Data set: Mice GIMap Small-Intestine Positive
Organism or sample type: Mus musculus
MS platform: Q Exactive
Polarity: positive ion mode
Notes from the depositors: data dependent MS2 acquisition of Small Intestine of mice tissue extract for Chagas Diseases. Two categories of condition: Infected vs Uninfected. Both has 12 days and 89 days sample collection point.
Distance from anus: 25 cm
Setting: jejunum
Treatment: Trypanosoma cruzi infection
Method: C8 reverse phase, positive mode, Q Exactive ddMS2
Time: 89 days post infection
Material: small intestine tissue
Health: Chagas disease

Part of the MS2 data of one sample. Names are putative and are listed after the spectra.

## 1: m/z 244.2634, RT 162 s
57.070 <21> "C4H9+ (C11H25NO lost)"
62.060 <21> "C2H8NO+ (C13H26 lost)"
71.086 <12> "C5H11+ (C10H23NO lost)"
85.101 <5> "C6H13+ (C9H21NO lost)"
244.264 <100> "precursor"
## 2: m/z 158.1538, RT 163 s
56.050 <7> "C3H6N+ (C6H14O lost)"
57.070 <15> "C4H9+ (C5H11NO lost)"
69.070 <4> "C5H9+ (C4H11NO lost)"
70.065 <11> "C4H8N+ (C5H12O lost)"
84.044 <4>
84.081 <4> "C5H10N+ (C4H10O lost)"
86.096 <9> "C5H12N+ (C4H8O lost)"
98.060 <5>
102.055 <4>
102.091 <41> "C5H12NO+ (C4H8 lost)"
112.076 <18>
112.112 <28> "C7H14N+ (C2H6O lost)"
116.071 <2>
140.071 <3>
158.154 <100> "precursor"
## 3: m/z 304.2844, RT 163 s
56.050 <12> "C3H6N+"
57.070 <11> "C4H9+"
58.065 <8> "C3H8N+"
60.045 <2> "C2H6NO+"
69.034 <1> "C4H5O+"
71.086 <6> "C5H11+"
74.060 <12> "C3H8NO+"
85.028 <2> "C4H5O2+"
85.101 <3> "C6H13+"
86.060 <2> "C4H8NO+"
88.076 <24> "C4H10NO+"
113.060 <11> "C6H9O2+ (C11H29NO lost)"
118.086 <6> "C5H12NO2+ (C12H26O lost)"
122.081 <14> "C4H12NO3+ (C13H26 lost)"
256.264 <24> "C16H34NO+ (CH4O2 lost)"
286.274 <2> "C17H36NO2+ (H2O lost)"
287.204 <2>
304.285 <100> "precursor"
## 4: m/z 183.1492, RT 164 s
55.055 <8> "C4H7+ (C6H12N2O lost)"
57.070 <39> "C4H9+ (C6H10N2O lost)"
72.081 <100> "C4H10N+ (C6H9NO lost)"
83.049 <10> "C5H7O+ (C5H12N2 lost)"
100.076 <78> "C5H10NO+ (C5H9N lost)"
113.964 <9>
137.079 <6>
156.138 <5> "C9H18NO+ (HCN lost)"
## 5: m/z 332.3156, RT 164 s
57.070 <7> "C4H9+"
70.065 <14> "C4H8N+"
71.086 <3> "C5H11+"
72.081 <2> "C4H10N+"
81.070 <1> "C6H9+"
85.028 <3> "C4H5O2+"
86.096 <3> "C5H12N+"
88.076 <22> "C4H10NO+"
95.086 <1> "C7H11+"
102.091 <10> "C5H12NO+"
132.102 <2> "C6H14NO2+"
150.112 <2> "C6H16NO3+ (C13H26 lost)"
173.129 <2>
270.279 <36> "C17H36NO+ (C2H6O2 lost)"
314.305 <3> "C19H40NO2+ (H2O lost)"
332.316 <100> "precursor"

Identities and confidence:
1 (244.2634): Likely formula C15H33NO ([M+H]+, ion C15H34NO+).
Candidates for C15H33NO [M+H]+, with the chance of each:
  16% 2-(tridecan-2-ylamino)ethanol, CCCCCCCCCCCC(C)NCCO
  84% something else
2 (158.1538): Likely formula C9H19NO ([M+H]+, ion C9H20NO+).
Candidates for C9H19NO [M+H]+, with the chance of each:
  12% N,N-dibutylformamide, CCCCN(C=O)CCCC
  4% N-(2-methylpropyl)pentanamide, CCCCC(=O)NCC(C)C
  84% something else
3 (304.2844): The ion is C17H38NO3+. Likely class: Organonitrogen compounds.
4 (183.1492): The ion is C10H19N2O+.
5 (332.3156): The ion is C19H42NO3+. Likely class: Organonitrogen compounds. Estimated probability 0.99.
